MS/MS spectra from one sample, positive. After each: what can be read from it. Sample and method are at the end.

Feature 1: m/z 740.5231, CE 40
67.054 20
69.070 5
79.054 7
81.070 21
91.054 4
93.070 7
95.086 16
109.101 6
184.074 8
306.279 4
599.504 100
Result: Composition C41H75NO8P+; not identified further. Class: Glycerophospholipids. Confidence 1.00. RT 11.2 min.

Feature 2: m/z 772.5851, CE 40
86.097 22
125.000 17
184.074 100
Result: Composition C43H83NO8P+; not identified further. Class: Glycerophospholipids. Confidence 0.99. RT 11.8 min.

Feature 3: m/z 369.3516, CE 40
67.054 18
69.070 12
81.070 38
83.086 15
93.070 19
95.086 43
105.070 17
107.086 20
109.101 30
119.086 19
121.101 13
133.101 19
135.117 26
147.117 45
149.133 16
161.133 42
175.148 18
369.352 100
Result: Composition C27H45+; not identified further. Class: Steroids and steroid derivatives. Confidence 1.00. RT 11.5 min.

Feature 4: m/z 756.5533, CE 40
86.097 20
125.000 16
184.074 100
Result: Fragments are those of a phosphatidylcholine. Mass fits PC 34:3, C42H78NO8P, as [M+H]+. Sum composition; the individual chains are not resolved. RT 11.1 min.

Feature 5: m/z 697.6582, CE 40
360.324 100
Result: Composition C44H86N2NaO2+; not identified further. Another ion of the same compound would help confirm this. Confidence 0.97. RT 10.3 min.

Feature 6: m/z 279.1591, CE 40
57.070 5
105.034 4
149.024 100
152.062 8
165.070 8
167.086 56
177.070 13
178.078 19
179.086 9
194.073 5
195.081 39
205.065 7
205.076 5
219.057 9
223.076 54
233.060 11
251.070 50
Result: Composition C16H23O4+; not identified further. Class: Benzene and substituted derivatives. Confidence 1.00. RT 10.2 min.
Possible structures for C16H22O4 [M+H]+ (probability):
- Dibutyl phthalate, CCCCOC(=O)c1ccccc1C(=O)OCCCC (27%)
- Diisobutyl phthalate, CC(C)COC(=O)c1ccccc1C(=O)OCC(C)C (10%)
- 2-Methyl butyl propyl phthalate, CCCOC(=O)c1ccccc1C(=O)OCC(C)CC (5%)
- other (58%)

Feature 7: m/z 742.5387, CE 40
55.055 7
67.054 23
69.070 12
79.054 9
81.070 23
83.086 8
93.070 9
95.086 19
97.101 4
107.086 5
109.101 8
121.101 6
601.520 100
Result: phosphatidylethanolamine; PE 36:3; C41H76NO8P; [M+H]+. Sum composition; the individual chains are not resolved. RT 11.6 min.

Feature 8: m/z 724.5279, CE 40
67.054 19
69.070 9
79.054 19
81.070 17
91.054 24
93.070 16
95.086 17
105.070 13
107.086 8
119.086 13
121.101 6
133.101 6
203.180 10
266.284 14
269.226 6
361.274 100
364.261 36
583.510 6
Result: [M+H]+ of PE O-36:5, C41H74NO7P. Confidence 0.98. RT 11.7 min.

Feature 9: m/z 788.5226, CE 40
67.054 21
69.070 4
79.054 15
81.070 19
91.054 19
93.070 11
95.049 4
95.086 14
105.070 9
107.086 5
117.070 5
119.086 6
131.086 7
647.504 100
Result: phosphatidylethanolamine; PE 40:8; C45H74NO8P; [M+H]+. RT 11.0 min.

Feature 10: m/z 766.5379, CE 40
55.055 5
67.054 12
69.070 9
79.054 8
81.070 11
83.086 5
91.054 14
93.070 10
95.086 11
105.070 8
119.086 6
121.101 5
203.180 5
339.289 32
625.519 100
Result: Level 3: PE 38:5 | C43H76NO8P | [M+H]+. RT 11.5 min.

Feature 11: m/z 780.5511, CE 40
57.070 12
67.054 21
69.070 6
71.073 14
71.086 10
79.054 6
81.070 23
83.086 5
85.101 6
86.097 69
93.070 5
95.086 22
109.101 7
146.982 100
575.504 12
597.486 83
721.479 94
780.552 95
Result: C42H80NNaO8P+; most likely C42H80NO8P as [M+Na]+. No structure assigned. Class: Glycerophospholipids. Confidence 0.90. RT 11.5 min.

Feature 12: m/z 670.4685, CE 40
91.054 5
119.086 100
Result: Best ion formula, uncertain: C40H64NO7+. Confidence 0.77. RT 10.5 min.

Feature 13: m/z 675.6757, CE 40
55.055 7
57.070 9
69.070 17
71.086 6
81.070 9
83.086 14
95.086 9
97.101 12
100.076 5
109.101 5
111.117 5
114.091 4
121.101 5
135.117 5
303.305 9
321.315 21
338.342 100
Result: Composition C44H87N2O2+; not identified further. Class: Fatty Acyls. Confidence 0.99. RT 10.3 min.

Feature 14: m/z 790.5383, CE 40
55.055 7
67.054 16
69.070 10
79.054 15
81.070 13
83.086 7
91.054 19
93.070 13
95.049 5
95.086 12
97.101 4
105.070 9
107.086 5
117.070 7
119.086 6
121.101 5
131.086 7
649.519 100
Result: Level 3: PE 40:7 | C45H76NO8P | [M+H]+. RT 11.4 min.

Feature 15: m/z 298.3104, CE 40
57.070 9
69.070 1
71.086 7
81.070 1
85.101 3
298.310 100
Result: Composition C19H40NO+; not identified further. Confidence 1.00. RT 10.2 min.

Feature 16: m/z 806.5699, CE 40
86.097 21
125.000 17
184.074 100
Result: Level 3: PC 38:6 | C46H80NO8P | [M+H]+. Only the total of carbons and double bonds is known. RT 11.3 min.

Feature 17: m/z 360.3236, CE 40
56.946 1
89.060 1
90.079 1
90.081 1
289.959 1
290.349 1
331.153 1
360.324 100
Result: Not annotated. RT 10.4 min.

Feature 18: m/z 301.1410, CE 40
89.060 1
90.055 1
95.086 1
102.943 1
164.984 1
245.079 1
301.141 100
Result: Composition C16H22NaO4+; not identified further. Confidence 0.97. RT 10.2 min.
Possible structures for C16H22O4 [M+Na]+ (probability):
- Dibutyl phthalate, CCCCOC(=O)c1ccccc1C(=O)OCCCC (30%)
- other (70%)

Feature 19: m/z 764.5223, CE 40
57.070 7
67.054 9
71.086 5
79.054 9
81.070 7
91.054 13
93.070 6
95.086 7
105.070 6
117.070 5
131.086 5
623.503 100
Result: Fragments are those of a phosphatidylethanolamine. Mass fits PE 38:6, C43H74NO8P, as [M+H]+. RT 11.3 min.

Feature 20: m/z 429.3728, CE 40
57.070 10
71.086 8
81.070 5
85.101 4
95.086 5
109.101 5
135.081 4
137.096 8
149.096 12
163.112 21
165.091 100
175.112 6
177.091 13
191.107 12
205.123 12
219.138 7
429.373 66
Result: Composition C29H49O2+; not identified further. Class: Prenol lipids. Confidence 0.98. RT 10.6 min.
Possible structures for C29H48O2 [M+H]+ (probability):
- Cc1c(C)c2c(c(C)c1O)CCC(C)(C=CCC(C)CCCC(C)CCCC(C)C)O2 (26%)
- other (74%)

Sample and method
Source: Mus musculus
Mass spectrometer: Thermo Q Exactive HF hybrid Orbitrap
Time: 2 days
Genotype: wild type
Treatment: cold exposure 4 C
Material: brown adipose tissue
Method: positive mode, BEH C18
Data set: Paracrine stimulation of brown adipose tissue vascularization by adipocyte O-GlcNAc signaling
